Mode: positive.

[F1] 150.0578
104.053 , 1000 <C4H10NS+ (CH2O2 lost)> | 56.050 , 902 <C3H6N+ (C2H6O2S lost)> | 133.032 , 727 <C5H9O2S+ (NH3 lost)> | 84.045 , 481 <C4H6NO+ (CH6OS lost)> | 102.055 , 390 <C4H8NO2+ (CH4S lost)> | 61.011 , 311 <C2H5S+ (C3H7NO2 lost)> | 132.055 , 156 | 86.049 , 145 | 150.057 , 127 <C5H12NO2S+ precursor> | 87.027 , 92 <C4H7S+ (CH5NO2 lost)> | 74.060 , 73 <C3H8NO+ (C2H4OS lost)> | 85.048 , 52 | 130.050 , 43 | 74.024 , 41 <C2H4NO2+ (C3H8S lost)> | 85.029 , 28 | 133.058 , 23
Interpretation: The ion is C5H12NO2S+. Likely class: Carboxylic acids and derivatives. (p = 1.00). RT = 0.7 min

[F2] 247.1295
86.097 , 1000 <C5H12N+> | 132.102 , 720 <C6H14NO2+> | 201.124 , 561 <C9H17N2O3+ (CH2O2 lost)> | 88.040 , 517 <C3H6NO2+> | 166.087 , 291 <C9H12NO2+ (CH7NO3 lost)> | 141.103 , 287 <C7H13N2O+> | 212.092 , 261 <C10H14NO4+ (H2O + NH3 lost)> | 247.130 , 254 <C10H19N2O5+ precursor> | 72.081 , 220 <C4H10N+> | 116.071 , 215 <C5H10NO2+> | 187.108 , 194 <C8H15N2O3+ (C2H4O2 lost)> | 104.053 , 172 | 183.113 , 115 <C9H15N2O2+ (CH2O2 + H2O lost)> | 229.118 , 101 <C10H17N2O4+ (H2O lost)> | 70.066 , 95 <C4H8N+> | 167.090 , 83 | 213.095 , 82 | 110.024 , 79 <C5H4NO2+> | 69.070 , 78 <C5H9+> | 118.087 , 62 | 148.061 , 56 | 144.122 , 54 | 184.098 , 53 <C9H14NO3+ (CH5NO2 lost)> | 156.103 , 51 <C8H14NO2+ (C2H5NO3 lost)> | 56.050 , 50 <C3H6N+> | 188.112 , 47 | 206.027 , 42 | 84.045 , 40 <C4H6NO+>
Interpretation: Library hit: aspartylleucine; C10H18N2O5; [M+H]+; CC(C)CC(NC(=O)C(N)CC(=O)O)C(=O)O. Isomers are not excluded. (Organic acids and derivatives > Carboxylic acids and derivatives). RT = 1.0 min

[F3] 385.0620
129.018 , 1000 <C5H5O4+> | 147.029 , 439 <C5H7O5+> | 157.014 , 413 <C6H5O5+> | 139.003 , 258 | 175.024 , 170 <C6H7O6+> | 111.008 , 67 <C5H3O3+> | 68.998 , 38 | 193.035 , 24
Interpretation: The ion is C12H17O14+. Likely class: Carboxylic acids and derivatives. (p = 1.00). RT = 0.9 min

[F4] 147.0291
129.018 , 1000 <C5H5O4+ (H2O lost)> | 130.050 , 563 | 84.045 , 536 | 68.998 , 407 <C3HO2+ (C2H6O3 lost)> | 87.008 , 221 <C3H3O3+ (C2H4O2 lost)> | 111.008 , 68 <C5H3O3+ (2 H2O lost)> | 119.049 , 66 | 61.029 , 55 <C2H5O2+ (C3H2O3 lost)> | 101.071 , 42 | 84.081 , 26 | 102.055 , 20
Interpretation: The ion is C5H7O5+. May be an in-source fragment. (p = 1.00). RT = 0.9 min

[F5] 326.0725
134.045 , 1000 <C4H8NO4+> | 88.040 , 334 <C3H6NO2+> | 116.034 , 211 <C4H6NO3+> | 132.102 , 196 <C6H14NO2+> | 74.024 , 193 <C2H4NO2+> | 86.097 , 161 <C5H12N+> | 130.050 , 34 | 85.029 , 31
Interpretation: Best ion formula, uncertain: C10H16NO11+. Likely class: Carboxylic acids and derivatives. (p = 0.53). RT = 0.7 min

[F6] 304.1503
86.097 , 1000 <C5H12N+> | 143.118 , 833 <C7H15N2O+> | 157.134 , 559 <C8H17N2O+> | 187.145 , 314 <C9H19N2O2+> | 201.124 , 282 <C9H17N2O3+> | 185.093 , 241 <C8H13N2O3+> | 171.113 , 198 <C8H15N2O2+> | 185.129 , 181 <C9H17N2O2+> | 286.140 , 129 <C12H20N3O5+ (H2O lost)> | 72.081 , 119 <C4H10N+> | 215.139 , 91 <C10H19N2O3+ (C2H3NO3 lost)> | 120.066 , 73 <C4H10NO3+> | 75.056 , 71 <C2H7N2O+> | 114.055 , 70 <C5H8NO2+> | 159.077 , 63 <C6H11N2O3+> | 187.072 , 57 <C7H11N2O4+> | 173.092 , 56 <C7H13N2O3+> | 74.060 , 51 <C3H8NO+> | 107.049 , 48 <C7H7O+> | 132.102 , 47 <C6H14NO2+> | 201.142 , 43 | 141.102 , 42 <C7H13N2O+> | 304.151 , 41 <C12H22N3O6+ precursor> | 229.120 , 41 | 134.045 , 38 | 84.045 , 37 | 88.040 , 35 | 101.071 , 35
Interpretation: Ion C12H22N3O6+, likely [M+H]+ of C12H21N3O6; structure open. (p = 0.94). RT = 0.9 min

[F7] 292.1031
130.050 , 1000 <C5H8NO3+> | 292.103 , 682 <C11H18NO8+ precursor> | 226.072 , 653 <C10H12NO5+ (CH6O3 lost)> | 97.029 , 540 <C5H5O2+> | 148.061 , 509 <C5H10NO4+> | 274.092 , 477 <C11H16NO7+ (H2O lost)> | 84.045 , 441 <C4H6NO+> | 208.061 , 250 <C10H10NO4+ (CH8O4 lost)> | 127.039 , 213 <C6H7O3+> | 114.055 , 203 <C5H8NO2+> | 160.061 , 183 <C6H10NO4+> | 246.098 , 181 <C10H16NO6+ (CH2O2 lost)> | 102.055 , 161 <C4H8NO2+> | 142.050 , 154 <C6H8NO3+> | 85.029 , 141 <C4H5O2+> | 246.134 , 115 | 69.034 , 114 <C4H5O+> | 180.066 , 110 <C9H10NO3+> | 159.092 , 98 | 188.071 , 92 | 228.086 , 91 <C10H14NO5+ (CH2O2 + H2O lost)> | 88.040 , 87 <C3H6NO2+> | 161.068 , 87 | 238.071 , 81 <C11H12NO5+ (3 H2O lost)> | 126.055 , 78 <C6H8NO2+> | 256.082 , 75 <C11H14NO6+ (2 H2O lost)> | 143.058 , 73 | 192.066 , 73 <C10H10NO3+>
Interpretation: The ion is C11H18NO8+. Likely class: Carboxylic acids and derivatives. (p = 1.00). RT = 0.7 min

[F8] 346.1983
72.081 , 1000 <C4H10N+> | 171.150 , 765 <C9H19N2O+> | 120.081 , 582 <C8H10N+> | 166.087 , 574 <C9H12NO2+> | 199.144 , 419 <C10H19N2O2+> | 86.097 , 266 <C5H12N+> | 148.061 , 203 <C5H10NO4+> | 185.165 , 202 <C10H21N2O+> | 247.129 , 114 <C10H19N2O5+ (C5H9NO lost)> | 213.160 , 90 <C11H21N2O2+> | 186.169 , 45 | 136.062 , 32 | 55.055 , 31 | 130.050 , 31 | 152.057 , 31 | 84.045 , 28 | 116.071 , 25 | 87.100 , 23 | 133.062 , 23 | 131.049 , 21
Interpretation: Ion C15H28N3O6+, likely [M+H]+ of C15H27N3O6; structure open. (p = 0.97). RT = 0.9 min.
Chance of each structure for C15H27N3O6 [M+H]+: Val-Leu-Asp, CC(C)CC(NC(=O)C(N)C(C)C)C(=O)NC(CC(=O)O)C(=O)O: 4%; Leu-Val-Asp, CC(C)CC(N)C(=O)NC(C(=O)NC(CC(=O)O)C(=O)O)C(C)C: 3%; Leu-Asp-Val, CC(C)CC(N)C(=O)NC(CC(=O)O)C(=O)NC(C(=O)O)C(C)C: 3%; not listed: 90%

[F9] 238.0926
220.082 , 1000 <C8H14NO6+ (H2O lost)> | 148.990 , 281 | 202.017 , 268 | 221.011 , 263 | 73.029 , 238 <C3H5O2+> | 120.996 , 238 | 202.071 , 228 <C8H12NO5+ (2 H2O lost)> | 238.091 , 226 <C8H16NO7+ precursor> | 160.061 , 209 <C6H10NO4+ (C2H6O3 lost)> | 90.056 , 184 <C3H8NO2+> | 184.007 , 139 | 102.985 , 135 | 98.985 , 128 | 129.019 , 126 <C5H5O4+> | 192.034 , 109 | 156.012 , 109 | 192.066 , 93 | 174.023 , 89 | 87.044 , 86 <C4H7O2+> | 142.051 , 81 <C6H8NO3+ (C2H8O4 lost)> | 156.066 , 81 <C7H10NO3+ (CH6O4 lost)> | 120.012 , 74 | 109.029 , 71 <C6H5O2+> | 184.061 , 62 <C8H10NO4+ (3 H2O lost)> | 154.051 , 54 <C7H8NO3+ (CH8O4 lost)> | 147.064 , 47 | 201.060 , 44 | 122.028 , 43
Interpretation: Ion C8H16NO7+, likely [M+H]+ of C8H15NO7; structure open. Likely class: Carboxylic acids and derivatives. (p = 0.92). RT = 0.8 min

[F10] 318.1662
86.097 , 1000 <C5H12N+> | 143.118 , 486 <C7H15N2O+> | 185.165 , 447 <C10H21N2O+> | 72.081 , 407 <C4H10N+> | 157.134 , 224 <C8H17N2O+> | 148.061 , 210 <C5H10NO4+> | 213.160 , 171 <C11H21N2O2+> | 197.129 , 165 <C10H17N2O2+> | 171.113 , 97 <C8H15N2O2+> | 201.124 , 95 <C9H17N2O3+> | 185.129 , 87 <C9H17N2O2+> | 84.045 , 72 <C4H6NO+> | 102.055 , 69 <C4H8NO2+> | 130.050 , 65 <C5H8NO3+> | 225.124 , 47 <C11H17N2O3+ (C2H7NO3 lost)> | 215.140 , 47 <C10H19N2O3+> | 189.124 , 44 <C8H17N2O3+> | 229.118 , 38 | 75.056 , 37 | 219.135 , 37 | 187.072 , 35 | 159.077 , 34 | 205.082 , 32 | 129.066 , 30 | 141.066 , 29 | 132.102 , 29 | 248.992 , 28 | 171.149 , 27
Interpretation: Ion C13H24N3O6+, likely [M+H]+ of C13H23N3O6; structure open. Likely class: Polypeptides. (p = 0.97). RT = 1.0 min

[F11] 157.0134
139.003 , 1000 | 111.008 , 861 <C5H3O3+ (CH2O2 lost)> | 79.022 , 490 | 68.998 , 389 <C3HO2+ (C3H4O3 lost)> | 129.018 , 110 <C5H5O4+ (CO lost)> | 157.013 , 106 <C6H5O5+ precursor>
Interpretation: The ion is C6H5O5+. May be an in-source fragment. (p = 1.00). RT = 0.8 min

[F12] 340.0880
148.061 , 1000 <C5H10NO4+> | 130.050 , 425 <C5H8NO3+> | 84.045 , 290 <C4H6NO+> | 171.066 , 192 <C8H11O4+> | 102.055 , 172 <C4H8NO2+> | 85.029 , 155 <C4H5O2+> | 157.050 , 149 <C7H9O4+> | 71.013 , 69 <C3H3O2+> | 83.050 , 67 <C5H7O+> | 111.044 , 48 <C6H7O2+> | 117.018 , 43 <C4H5O4+> | 175.061 , 36 | 189.076 , 34 | 133.050 , 30 | 179.055 , 29 | 143.070 , 28 | 132.102 , 27 | 115.039 , 24 | 113.023 , 23 | 147.077 , 22 | 129.055 , 21
Interpretation: Precursor ion composition C11H18NO11+; no structure assigned. RT = 0.8 min

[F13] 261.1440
86.097 , 1000 <C5H12N+> | 148.061 , 200 <C5H10NO4+> | 261.144 , 120 <C11H21N2O5+ precursor> | 98.984 , 103 | 197.129 , 56 | 132.102 , 56 | 130.050 , 55 <C5H8NO3+> | 84.045 , 50 <C4H6NO+> | 243.134 , 49 <C11H19N2O4+ (H2O lost)> | 85.029 , 44 <C4H5O2+> | 147.077 , 25 <C5H11N2O3+> | 102.055 , 25 <C4H8NO2+> | 69.070 , 24 <C5H9+> | 87.100 , 22
Interpretation: Level 3: C11H20N2O5 | [M+H]+ | Leu-Glu or isomer | CC(C)CC(N)C(=O)NC(CCC(=O)O)C(=O)O Could also be Isoleucylglutamate (CCC(C)C(N)C(=O)NC(CCC(=O)O)C(=O)O). Compound class: Organic acids and derivatives > Carboxylic acids and derivatives. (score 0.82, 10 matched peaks). RT = 0.7 min

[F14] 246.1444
72.081 , 1000 <C4H10N+> | 86.097 , 638 <C5H12N+> | 148.061 , 353 <C5H10NO4+ (C5H10N2 lost)> | 130.050 , 58 <C5H8NO3+> | 55.055 , 48 <C4H7+> | 70.066 , 34 | 84.045 , 32 | 102.055 , 30 | 116.071 , 27 | 87.100 , 21 | 183.113 , 21
Interpretation: Ion C10H20N3O4+, likely [M+H]+ of C10H19N3O4; structure open. Likely class: Carboxylic acids and derivatives. (p = 0.95). RT = 0.7 min.
Chance of each structure for C10H19N3O4 [M+H]+: Ile-Asn, CCC(C)C(N)C(=O)NC(CC(N)=O)C(=O)O: 30%; leucylasparagine, CC(C)CC(N)C(=O)NC(CC(N)=O)C(=O)O: 10%; not listed: 60%

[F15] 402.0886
129.018 , 1000 <C5H5O4+> | 175.024 , 946 <C6H7O6+> | 147.029 , 899 <C5H7O5+> | 210.061 , 823 <C6H12NO7+> | 193.035 , 565 <C6H9O7+> | 157.013 , 434 <C6H5O5+> | 139.003 , 199 | 111.008 , 52 <C5H3O3+> | 166.087 , 45 <C9H12NO2+> | 120.081 , 35 | 210.040 , 33 | 129.103 , 21 | 68.998 , 20 | 165.040 , 20
Interpretation: The ion is C12H20NO14+. Likely class: Carboxylic acids and derivatives. (p = 0.98). RT = 0.9 min

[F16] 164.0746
102.055 , 1000 <C4H8NO2+ from *CCC(N)C(=O)O> | 56.050 , 279 <C3H6N+> | 74.060 , 189 <C3H8NO+ (C3H6OS lost)> | 74.024 , 97 <C2H4NO2+ (C4H10S lost)> | 84.045 , 53 <C4H6NO+ (C2H8OS lost)> | 100.025 , 44
Interpretation: Level 2: S-methylmethionine | C6H14NO2S | [M]+ | C[S+](C)CCC(N)C(=O)O Stereochemistry is not determined. Compound class: Carboxylic acids and derivatives. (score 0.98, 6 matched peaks). RT = 0.6 min

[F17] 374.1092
182.082 , 1000 <C9H12NO3+> | 165.055 , 801 <C9H9O3+> | 136.076 , 710 | 123.044 , 140 <C7H7O2+> | 147.044 , 100 <C9H7O2+> | 119.049 , 66 <C8H7O+> | 113.035 , 44 | 91.055 , 27
Interpretation: The ion is best explained as C15H20NO10+. RT = 0.8 min

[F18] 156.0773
110.071 , 1000 <C5H8N3+ histidine immonium> | 156.077 , 246 <C6H10N3O2+ precursor> | 95.061 , 63 <C5H7N2+ (CH3NO2 lost)> | 83.061 , 29 | 74.097 , 27
Interpretation: [M+H]+ of C6H9N3O2: histidine, NC(Cc1c[nH]cn1)C(=O)O. Likely class: Carboxylic acids and derivatives. (p = 0.91). RT = 0.6 min.
Chance of each structure for C6H9N3O2 [M+H]+: histidine, NC(Cc1c[nH]cn1)C(=O)O: 91%; not listed: 9%

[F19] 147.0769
84.045 , 1000 <C4H6NO+ (CH5NO2 lost)> | 130.050 , 978 <C5H8NO3+ (NH3 lost)> | 84.081 , 584 | 130.086 , 276 | 101.071 , 80 <C4H9N2O+ (CH2O2 lost)> | 147.077 , 78 <C5H11N2O3+ precursor> | 102.055 , 37 <C4H8NO2+ (CH3NO lost)>
Interpretation: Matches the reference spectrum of Glutamine. Formula C5H10N2O3, ion [M+H]+, structure N=C(O)CCC(N)C(=O)O. Compound class: Carboxylic acids and derivatives. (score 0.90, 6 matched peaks). RT = 0.6 min

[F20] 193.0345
129.018 , 1000 <C5H5O4+ (CH2O2 + H2O lost)> | 139.003 , 407 | 157.014 , 344 <C6H5O5+ (2 H2O lost)> | 176.071 , 134 | 176.107 , 98 | 111.008 , 97 <C5H3O3+ (CH6O4 lost)> | 68.998 , 83 <C3HO2+> | 147.029 , 76 <C5H7O5+ (CH2O2 lost)> | 70.065 , 67 | 105.034 , 56 | 136.076 , 52 | 152.057 , 41 | 116.071 , 37 | 115.003 , 34 <C4H3O4+ (C2H6O3 lost)> | 72.081 , 26 | 146.997 , 24 | 128.986 , 22
Interpretation: Level 3: C6H8O7 | [M+H]+ | Citric acid or isomer | O=C(O)CC(O)(CC(=O)O)C(=O)O. Class: Organic acids and derivatives > Carboxylic acids and derivatives. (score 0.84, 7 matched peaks). RT = 1.0 min

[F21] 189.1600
72.081 , 1000 <C4H10N+> | 86.097 , 657 <C5H12N+> | 130.086 , 406 <C6H12NO2+ (C3H9N lost)> | 84.081 , 404 <C5H10N+> | 112.076 , 379 <C6H10NO+ (C3H11NO lost)> | 189.160 , 238 <C9H21N2O2+ precursor> | 70.066 , 172 <C4H8N+> | 126.092 , 157 <C7H12NO+ (C2H9NO lost)> | 60.081 , 141 <C3H10N+> | 129.102 , 58 <C6H13N2O+ (C3H8O lost)> | 172.097 , 47 | 116.071 , 44 <C5H10NO2+ (C4H11N lost)> | 143.118 , 43 <C7H15N2O+ (C2H6O lost)> | 55.055 , 40 <C4H7+> | 132.102 , 36 | 84.045 , 35 | 74.072 , 32 | 130.050 , 31 | 148.061 , 29 | 118.086 , 22
Interpretation: The ion is C9H21N2O2+. Likely class: Carboxylic acids and derivatives. (p = 1.00). RT = 0.6 min

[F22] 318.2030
86.097 , 1000 <C5H12N+> | 72.081 , 590 <C4H10N+> | 185.165 , 471 <C10H21N2O+> | 157.134 , 267 <C8H17N2O+> | 171.150 , 233 <C9H19N2O+> | 213.160 , 213 <C11H21N2O2+> | 143.118 , 144 <C7H15N2O+> | 199.145 , 118 <C10H19N2O2+> | 148.061 , 80 <C5H10NO4+> | 185.130 , 79 <C9H17N2O2+> | 197.129 , 79 <C10H17N2O2+> | 201.124 , 74 <C9H17N2O3+> | 205.119 , 43 <C8H17N2O4+> | 130.050 , 42 <C5H8NO3+> | 219.134 , 38 | 84.044 , 33 | 102.055 , 29 | 173.092 , 29 | 229.119 , 27 | 171.113 , 26 | 225.123 , 26 | 189.124 , 25 | 300.192 , 25 | 215.139 , 25 | 201.086 , 24
Interpretation: Ion C14H28N3O5+, likely [M+H]+ of C14H27N3O5; structure open. Likely class: Polypeptides. (p = 0.97). RT = 1.0 min

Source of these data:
Instrument: Q Exactive
Run details: method: reverse phase C18, positive ESI, Q Exactive; extract: methanol-water 1:1; material: Tomato
Data set: Burger ingredients common human diet
Keywords: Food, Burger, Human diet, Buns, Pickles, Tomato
